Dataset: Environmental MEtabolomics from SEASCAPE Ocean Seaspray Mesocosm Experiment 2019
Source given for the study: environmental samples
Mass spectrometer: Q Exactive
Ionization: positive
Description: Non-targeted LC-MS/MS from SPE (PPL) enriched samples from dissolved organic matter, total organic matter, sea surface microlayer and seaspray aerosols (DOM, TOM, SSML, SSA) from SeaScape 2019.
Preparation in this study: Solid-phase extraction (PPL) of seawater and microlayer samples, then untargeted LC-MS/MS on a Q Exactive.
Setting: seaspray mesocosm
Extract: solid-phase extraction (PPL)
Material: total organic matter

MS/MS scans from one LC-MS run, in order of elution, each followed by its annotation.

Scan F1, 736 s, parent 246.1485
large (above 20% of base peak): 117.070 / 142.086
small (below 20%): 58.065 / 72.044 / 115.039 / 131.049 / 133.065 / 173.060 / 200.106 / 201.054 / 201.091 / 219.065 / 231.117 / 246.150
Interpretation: Composition C15H20NO2+; not identified further. Estimated probability 0.99.
Peaks:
- 58.065 C3H8N+ (loss of C12H12O2)
- 72.044 C3H6NO+ (loss of C12H14O)
- 117.070 C9H9+ (loss of C6H11NO2)
- 133.065 C9H9O+ (loss of C6H11NO)
- 142.086 C7H12NO2+ (loss of C8H8)
- 173.060 C11H9O2+ (loss of C4H11N)
- 200.106 C13H14NO+ (loss of C2H6O)
- 201.091 C13H13O2+ (loss of C2H7N)
- 246.150 C15H20NO2+ (precursor)

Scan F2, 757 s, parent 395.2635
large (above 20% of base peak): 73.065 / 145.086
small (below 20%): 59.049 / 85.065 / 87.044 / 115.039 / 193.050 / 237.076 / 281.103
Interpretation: Ion formula probably C19H39O8+. Estimated probability 0.55.
Peaks:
- 59.049 C3H7O+
- 73.065 C4H9O+
- 87.044 C4H7O2+
- 115.039 C5H7O3+
- 145.086 C7H13O3+

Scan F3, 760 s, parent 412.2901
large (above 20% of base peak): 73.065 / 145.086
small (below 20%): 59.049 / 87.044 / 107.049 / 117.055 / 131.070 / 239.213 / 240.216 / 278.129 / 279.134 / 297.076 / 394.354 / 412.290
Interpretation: Likely formula C19H38O8 ([M+NH4]+, ion C19H42NO8+). Estimated probability 0.96.
Peaks:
- 73.065 C4H9O+
- 87.044 C4H7O2+
- 107.049 C7H7O+
- 131.070 C6H11O3+
- 145.086 C7H13O3+
- 412.290 C19H42NO8+ (precursor)

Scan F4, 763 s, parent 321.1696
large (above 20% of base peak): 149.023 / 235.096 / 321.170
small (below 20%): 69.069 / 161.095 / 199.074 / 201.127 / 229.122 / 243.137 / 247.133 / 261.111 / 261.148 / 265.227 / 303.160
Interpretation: Likely formula C18H24O5 ([M+H]+, ion C18H25O5+). Estimated probability 0.91.
Peaks:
- 69.069 C5H9+
- 149.023 C8H5O3+ (loss of C10H20O2)
- 161.095 C11H13O+ (loss of C7H12O4)
- 201.127 C14H17O+ (loss of C4H8O4)
- 229.122 C15H17O2+ (loss of C3H8O3)
- 235.096 C13H15O4+ (loss of C5H10O)
- 243.137 C16H19O2+ (loss of C2H6O3)
- 247.133 C15H19O3+ (loss of C3H6O2)
- 261.111 C15H17O4+ (loss of C3H8O)
- 261.148 C16H21O3+ (loss of C2H4O2)
- 321.170 C18H25O5+ (precursor)

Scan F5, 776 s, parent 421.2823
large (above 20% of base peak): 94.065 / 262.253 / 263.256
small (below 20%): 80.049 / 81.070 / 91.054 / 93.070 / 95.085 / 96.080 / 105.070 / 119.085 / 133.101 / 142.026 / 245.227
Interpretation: Likely formula C20H41N2O5P ([M+H]+, ion C20H42N2O5P+). Estimated probability 0.96.
Peaks:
- 80.049 C5H6N+
- 94.065 C6H8N+
- 119.085 C9H11+
- 133.101 C10H13+
- 142.026 C2H9NO4P+
- 262.253 C18H32N+ (loss of C2H10NO5P)
Possible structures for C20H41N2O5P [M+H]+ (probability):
- 16% CCCCCCCCCC=CCCC=CC(O)C(N)COP(=O)(O)OCCN (in silico)
- 84% not listed

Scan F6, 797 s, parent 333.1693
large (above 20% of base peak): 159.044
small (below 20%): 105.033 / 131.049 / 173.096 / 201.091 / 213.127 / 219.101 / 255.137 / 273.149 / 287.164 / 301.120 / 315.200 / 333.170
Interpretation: Composition C19H25O5+; not identified further. Estimated probability 0.98.
Peaks:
- 105.033 C7H5O+
- 131.049 C9H7O+
- 159.044 C10H7O2+ (loss of C9H18O3)
- 173.096 C12H13O+ (loss of C7H12O4)
- 201.091 C13H13O2+ (loss of C6H12O3)
- 213.127 C15H17O+ (loss of C4H8O4)
- 219.101 C13H15O3+ (loss of C6H10O2)
- 255.137 C17H19O2+ (loss of C2H6O3)
- 273.149 C17H21O3+ (loss of C2H4O2)
- 287.164 C18H23O3+ (loss of CH2O2)
- 333.170 C19H25O5+ (precursor)

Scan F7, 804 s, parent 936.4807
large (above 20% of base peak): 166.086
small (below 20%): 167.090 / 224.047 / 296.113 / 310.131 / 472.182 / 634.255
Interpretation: Not annotated.

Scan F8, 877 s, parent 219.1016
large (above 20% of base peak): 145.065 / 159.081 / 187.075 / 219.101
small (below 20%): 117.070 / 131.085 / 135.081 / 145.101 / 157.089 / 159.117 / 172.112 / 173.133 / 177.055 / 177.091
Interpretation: Composition C13H15O3+; not identified further. Estimated probability 1.00.
Peaks:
- 117.070 C9H9+ (loss of C4H6O3)
- 131.085 C10H11+ (loss of C3H4O3)
- 135.081 C9H11O+ (loss of C4H4O2)
- 145.065 C10H9O+ (loss of C3H6O2)
- 145.101 C11H13+ (loss of C2H2O3)
- 159.081 C11H11O+ (loss of C2H4O2)
- 177.055 C10H9O3+ (loss of C3H6)
- 177.091 C11H13O2+ (loss of C2H2O)
- 187.075 C12H11O2+ (loss of CH4O)
- 219.101 C13H15O3+ (precursor)

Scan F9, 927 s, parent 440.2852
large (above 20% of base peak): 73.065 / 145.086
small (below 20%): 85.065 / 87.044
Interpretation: Likely formula C20H38O9 ([M+NH4]+, ion C20H42NO9+). Estimated probability 0.79.
Peaks:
- 73.065 C4H9O+
- 87.044 C4H7O2+
- 145.086 C7H13O3+

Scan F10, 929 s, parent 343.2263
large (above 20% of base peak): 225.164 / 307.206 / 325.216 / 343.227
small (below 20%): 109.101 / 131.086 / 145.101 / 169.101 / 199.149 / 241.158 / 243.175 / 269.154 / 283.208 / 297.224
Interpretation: Composition C22H31O3+; not identified further. Estimated probability 1.00.
Peaks:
- 109.101 C8H13+
- 131.086 C10H11+
- 145.101 C11H13+ (loss of C11H18O3)
- 169.101 C13H13+ (loss of C9H18O3)
- 199.149 C15H19+ (loss of C7H12O3)
- 225.164 C17H21+ (loss of C5H10O3)
- 241.158 C17H21O+ (loss of C5H10O2)
- 243.175 C17H23O+ (loss of C5H8O2)
- 269.154 C18H21O2+ (loss of C4H10O)
- 307.206 C22H27O+ (loss of 2 H2O)
- 325.216 C22H29O2+ (loss of H2O)
- 343.227 C22H31O3+ (precursor)

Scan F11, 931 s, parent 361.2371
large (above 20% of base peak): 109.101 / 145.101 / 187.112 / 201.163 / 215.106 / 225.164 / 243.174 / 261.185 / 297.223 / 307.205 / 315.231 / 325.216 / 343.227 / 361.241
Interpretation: Composition C22H33O4+; not identified further. Estimated probability 1.00.
Peaks:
- 109.101 C8H13+
- 145.101 C11H13+
- 187.112 C13H15O+ (loss of C9H18O3)
- 201.163 C15H21+ (loss of C7H12O4)
- 215.106 C14H15O2+ (loss of C8H18O2)
- 225.164 C17H21+ (loss of C5H12O4)
- 243.174 C17H23O+ (loss of C5H10O3)
- 261.185 C17H25O2+ (loss of C5H8O2)
- 307.205 C22H27O+ (loss of 3 H2O)
- 315.231 C21H31O2+ (loss of CH2O2)
- 325.216 C22H29O2+ (loss of 2 H2O)
- 343.227 C22H31O3+ (loss of H2O)
- 361.241 C22H33O4+ (precursor)

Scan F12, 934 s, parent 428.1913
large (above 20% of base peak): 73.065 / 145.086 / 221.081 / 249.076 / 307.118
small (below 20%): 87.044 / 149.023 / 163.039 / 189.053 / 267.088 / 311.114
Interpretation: Likely formula C20H26O9 ([M+NH4]+, ion C20H30NO9+). Estimated probability 0.98.
Peaks:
- 73.065 C4H9O+
- 87.044 C4H7O2+
- 145.086 C7H13O3+
- 149.023 C8H5O3+
- 163.039 C9H7O3+
- 221.081 C12H13O4+
- 249.076 C13H13O5+ (loss of C7H17NO4)
- 307.118 C16H19O6+ (loss of C4H11NO3)

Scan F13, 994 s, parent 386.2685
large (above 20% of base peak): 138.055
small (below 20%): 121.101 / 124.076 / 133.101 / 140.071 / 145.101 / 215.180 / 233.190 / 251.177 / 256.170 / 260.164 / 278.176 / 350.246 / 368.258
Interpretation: Likely formula C24H35NO3 ([M+H]+, ion C24H36NO3+). Estimated probability 0.85.
Peaks:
- 121.101 C9H13+
- 124.076 C7H10NO+
- 133.101 C10H13+
- 138.055 C7H8NO2+
- 140.071 C7H10NO2+
- 145.101 C11H13+
- 215.180 C16H23+ (loss of C8H13NO3)
- 233.190 C16H25O+ (loss of C8H11NO2)
- 256.170 C17H22NO+ (loss of C7H14O2)
- 260.164 C16H22NO2+ (loss of C8H14O)
- 278.176 C16H24NO3+ (loss of C8H12)
- 368.258 C24H34NO2+ (loss of H2O)

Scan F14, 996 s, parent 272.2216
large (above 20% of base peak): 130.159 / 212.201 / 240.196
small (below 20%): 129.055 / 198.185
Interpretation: Composition C15H30NO3+; not identified further. Estimated probability 1.00.
Peaks:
- 129.055 C6H9O3+ (loss of C9H21N)
- 130.159 C8H20N+ (loss of C7H10O3)
- 212.201 C13H26NO+ (loss of C2H4O2)
- 240.196 C14H26NO2+ (loss of CH4O)

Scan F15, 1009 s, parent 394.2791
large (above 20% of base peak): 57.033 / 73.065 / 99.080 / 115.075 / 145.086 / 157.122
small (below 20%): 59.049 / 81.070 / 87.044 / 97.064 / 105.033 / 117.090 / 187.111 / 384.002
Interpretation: Likely formula C19H36O7 ([M+NH4]+, ion C19H40NO7+). Estimated probability 0.97.
Peaks:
- 57.033 C3H5O+
- 59.049 C3H7O+
- 73.065 C4H9O+
- 81.070 C6H9+
- 87.044 C4H7O2+
- 97.064 C6H9O+
- 99.080 C6H11O+
- 105.033 C7H5O+
- 115.075 C6H11O2+
- 117.090 C6H13O2+
- 145.086 C7H13O3+
- 157.122 C9H17O2+
- 187.111 C13H15O+

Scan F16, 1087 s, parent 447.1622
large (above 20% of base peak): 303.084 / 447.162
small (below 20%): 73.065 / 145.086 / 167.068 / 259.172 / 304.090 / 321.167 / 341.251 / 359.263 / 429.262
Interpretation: Composition C21H28NaO9+; not identified further. Estimated probability 0.93.
Peaks:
- 73.065 C4H9O+
- 145.086 C7H13O3+
- 167.068 C7H12NaO3+
- 303.084 C14H16NaO6+ (loss of C7H12O3)
- 447.162 C21H28NaO9+ (precursor)

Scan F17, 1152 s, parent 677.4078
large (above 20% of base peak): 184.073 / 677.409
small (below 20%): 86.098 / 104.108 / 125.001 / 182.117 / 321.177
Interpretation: No annotation.

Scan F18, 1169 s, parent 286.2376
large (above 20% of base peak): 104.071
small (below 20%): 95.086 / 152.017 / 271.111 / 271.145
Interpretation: Composition C16H32NO3+; not identified further. Estimated probability 1.00.
Peaks:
- 95.086 C7H11+ (loss of C9H21NO3)
- 104.071 C4H10NO2+ (loss of C12H22O)

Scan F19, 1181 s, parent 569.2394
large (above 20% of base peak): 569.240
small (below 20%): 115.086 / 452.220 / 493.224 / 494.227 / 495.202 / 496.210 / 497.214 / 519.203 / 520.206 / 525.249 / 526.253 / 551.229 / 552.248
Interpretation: Likely formula C32H32N4O6 ([M+H]+, ion C32H33N4O6+). Estimated probability 0.92.
Peaks:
- 115.086 C5H11N2O+
- 493.224 C30H29N4O3+ (loss of C2H4O3)
- 495.202 C29H27N4O4+ (loss of C3H6O2)
- 496.210 C29H28N4O4+•
- 519.203 C31H27N4O4+ (loss of CH6O2)
- 525.249 C31H33N4O4+ (loss of CO2)
- 551.229 C32H31N4O5+ (loss of H2O)
- 569.240 C32H33N4O6+ (precursor)

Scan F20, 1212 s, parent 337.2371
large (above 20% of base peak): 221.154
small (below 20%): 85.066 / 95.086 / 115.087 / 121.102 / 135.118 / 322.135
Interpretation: Likely formula C20H32O4 ([M+H]+, ion C20H33O4+). Estimated probability 0.90.
Peaks:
- 221.154 C14H21O2+ (loss of C6H12O2)

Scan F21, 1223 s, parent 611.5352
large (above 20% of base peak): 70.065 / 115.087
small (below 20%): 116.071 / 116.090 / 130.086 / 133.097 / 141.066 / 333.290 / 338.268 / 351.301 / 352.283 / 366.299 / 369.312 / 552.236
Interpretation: Likely formula C36H70N2O5 ([M+H]+, ion C36H71N2O5+). Class: Carboxylic acids and derivatives. Estimated probability 0.96.
Peaks:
- 70.065 C4H8N+
- 115.087 C5H11N2O+
- 116.071 C5H10NO2+
- 130.086 C6H12NO2+
- 133.097 C5H13N2O2+
- 333.290 C21H37N2O+
- 351.301 C21H39N2O2+
- 352.283 C21H38NO3+
- 366.299 C22H40NO3+
- 369.312 C21H41N2O3+
Possible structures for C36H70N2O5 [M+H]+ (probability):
- 9% CCCCCCCCCCCCCCCC(=O)OC(CCCCCCC)CCCCCCC(=O)NC(CCCN)C(=O)O
- 6% CCCCCCCCCCCCCCCC(=O)OC(CCCCCCCCCCCC)CC(=O)NC(CCCN)C(=O)O (in silico)
- 85% not listed

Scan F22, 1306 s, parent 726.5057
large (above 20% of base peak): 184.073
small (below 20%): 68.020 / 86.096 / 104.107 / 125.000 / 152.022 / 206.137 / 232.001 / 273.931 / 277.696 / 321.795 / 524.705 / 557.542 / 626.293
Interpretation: PC 32:4, C40H72NO8P, [M+H]+; phosphatidylcholine by its class-specific fragments.
Peaks:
- 86.096 C5H12N+
- 104.107 C5H14NO+
- 125.000 C2H6O4P+
- 184.073 C5H15NO4P+
- 232.001 C7H7NO6P+

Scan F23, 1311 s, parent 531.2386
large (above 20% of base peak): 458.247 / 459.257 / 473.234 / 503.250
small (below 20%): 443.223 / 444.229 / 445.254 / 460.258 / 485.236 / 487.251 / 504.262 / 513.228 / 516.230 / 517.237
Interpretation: Unassigned.

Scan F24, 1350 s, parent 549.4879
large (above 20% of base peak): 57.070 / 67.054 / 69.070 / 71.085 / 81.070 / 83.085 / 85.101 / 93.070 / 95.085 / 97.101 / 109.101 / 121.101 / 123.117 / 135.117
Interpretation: Composition C35H65O4+; not identified further. Class: Glycerolipids. Estimated probability 0.99.
Peaks:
- 57.070 C4H9+
- 67.054 C5H7+
- 69.070 C5H9+
- 71.085 C5H11+
- 81.070 C6H9+
- 83.085 C6H11+
- 85.101 C6H13+
- 93.070 C7H9+
- 95.085 C7H11+
- 97.101 C7H13+
- 109.101 C8H13+
- 121.101 C9H13+
- 123.117 C9H15+
- 135.117 C10H15+

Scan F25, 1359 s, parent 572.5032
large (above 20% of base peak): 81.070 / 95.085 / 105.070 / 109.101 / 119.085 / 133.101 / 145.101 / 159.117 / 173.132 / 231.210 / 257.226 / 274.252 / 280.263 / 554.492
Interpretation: Ion formula probably C37H66NO3+. Estimated probability 0.78.
Peaks:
- 81.070 C6H9+
- 95.085 C7H11+
- 105.070 C8H9+
- 109.101 C8H13+
- 119.085 C9H11+
- 133.101 C10H13+
- 145.101 C11H13+
- 159.117 C12H15+
- 173.132 C13H17+
- 231.210 C17H27+
- 257.226 C19H29+
- 274.252 C19H32N+
- 280.263 C18H34NO+
- 554.492 C37H64NO2+ (loss of H2O)

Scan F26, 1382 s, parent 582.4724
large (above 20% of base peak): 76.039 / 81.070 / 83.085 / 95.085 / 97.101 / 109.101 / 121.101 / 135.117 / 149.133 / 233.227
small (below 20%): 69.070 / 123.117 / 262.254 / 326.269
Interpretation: Likely formula C34H63NO6 ([M+H]+, ion C34H64NO6+). Estimated probability 0.90.
Peaks:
- 69.070 C5H9+
- 76.039 C2H6NO2+
- 81.070 C6H9+
- 83.085 C6H11+
- 95.085 C7H11+
- 97.101 C7H13+
- 109.101 C8H13+
- 121.101 C9H13+
- 123.117 C9H15+
- 135.117 C10H15+
- 149.133 C11H17+
- 233.227 C17H29+
- 262.254 C18H32N+
- 326.269 C19H36NO3+

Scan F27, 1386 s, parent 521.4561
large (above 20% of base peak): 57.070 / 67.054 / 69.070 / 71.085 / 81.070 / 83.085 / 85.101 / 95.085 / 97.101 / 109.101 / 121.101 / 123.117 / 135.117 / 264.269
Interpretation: Likely formula C33H62O5 ([M+H-H2O]+, ion C33H61O4+). Estimated probability 0.93.
Peaks:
- 57.070 C4H9+
- 67.054 C5H7+
- 69.070 C5H9+
- 71.085 C5H11+
- 81.070 C6H9+
- 83.085 C6H11+
- 85.101 C6H13+
- 95.085 C7H11+
- 97.101 C7H13+
- 109.101 C8H13+
- 121.101 C9H13+
- 123.117 C9H15+
- 135.117 C10H15+

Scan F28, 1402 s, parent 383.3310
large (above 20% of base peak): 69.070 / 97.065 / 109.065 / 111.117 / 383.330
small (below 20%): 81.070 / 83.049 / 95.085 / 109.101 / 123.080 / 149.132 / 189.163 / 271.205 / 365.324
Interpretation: Composition C27H43O+; not identified further. Class: Steroids and steroid derivatives. Estimated probability 0.99.
Peaks:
- 69.070 C5H9+
- 81.070 C6H9+
- 83.049 C5H7O+
- 95.085 C7H11+
- 97.065 C6H9O+
- 109.065 C7H9O+
- 109.101 C8H13+
- 111.117 C8H15+
- 123.080 C8H11O+
- 271.205 C19H27O+ (loss of C8H16)
- 383.330 C27H43O+ (precursor)

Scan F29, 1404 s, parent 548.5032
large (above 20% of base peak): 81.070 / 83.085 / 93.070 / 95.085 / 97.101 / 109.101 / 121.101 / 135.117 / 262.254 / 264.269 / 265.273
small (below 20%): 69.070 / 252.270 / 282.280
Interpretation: Level 3: Cer 18:1;O2/17:2 | C35H65NO3 | [M+H]+. Double-bond positions are not determined.
Peaks:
- 69.070 C5H9+
- 81.070 C6H9+
- 83.085 C6H11+
- 93.070 C7H9+
- 95.085 C7H11+
- 97.101 C7H13+
- 109.101 C8H13+
- 121.101 C9H13+
- 135.117 C10H15+
- 264.269 C18H34N+

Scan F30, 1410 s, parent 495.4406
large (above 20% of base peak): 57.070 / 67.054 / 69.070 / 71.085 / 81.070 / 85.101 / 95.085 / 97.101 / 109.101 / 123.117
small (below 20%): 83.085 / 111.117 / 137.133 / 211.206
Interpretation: Likely formula C31H60O5 ([M+H-H2O]+, ion C31H59O4+). Estimated probability 0.99.
Peaks:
- 57.070 C4H9+
- 67.054 C5H7+
- 69.070 C5H9+
- 71.085 C5H11+
- 81.070 C6H9+
- 83.085 C6H11+
- 85.101 C6H13+
- 95.085 C7H11+
- 97.101 C7H13+
- 109.101 C8H13+
- 111.117 C8H15+
- 123.117 C9H15+
- 137.133 C10H17+
- 211.206 C14H27O+

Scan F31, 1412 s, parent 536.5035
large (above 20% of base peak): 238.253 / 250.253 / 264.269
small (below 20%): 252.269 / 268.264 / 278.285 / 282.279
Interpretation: [M+H]+ of Cer 34:2;O2, C34H65NO3 (rule-based lipid annotation).
Peaks:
- 238.253 C16H32N+
- 250.253 C17H32N+
- 252.269 C17H34N+
- 264.269 C18H34N+
- 268.264 C17H34NO+
- 282.279 C18H36NO+

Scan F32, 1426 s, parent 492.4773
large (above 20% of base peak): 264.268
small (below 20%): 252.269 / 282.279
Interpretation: ceramide; Cer 18:1;O2/14:0; C32H63NO3; [M+H-H2O]+.
Peaks:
- 252.269 C17H34N+
- 264.268 C18H34N+
- 282.279 C18H36NO+

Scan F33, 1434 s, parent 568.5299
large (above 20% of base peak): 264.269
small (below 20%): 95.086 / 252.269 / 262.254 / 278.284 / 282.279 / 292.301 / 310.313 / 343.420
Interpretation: Likely formula C35H69NO4 ([M+H]+, ion C35H70NO4+). Estimated probability 0.99.
Peaks:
- 252.269 C17H34N+
- 264.269 C18H34N+
- 278.284 C19H36N+
- 282.279 C18H36NO+
Possible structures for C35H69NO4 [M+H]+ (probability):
- 20% CCCCCCCCCCCCCC=CC(O)C(CO)NC(=O)CCCCCCCCCCCCCCCOC
- 80% not listed
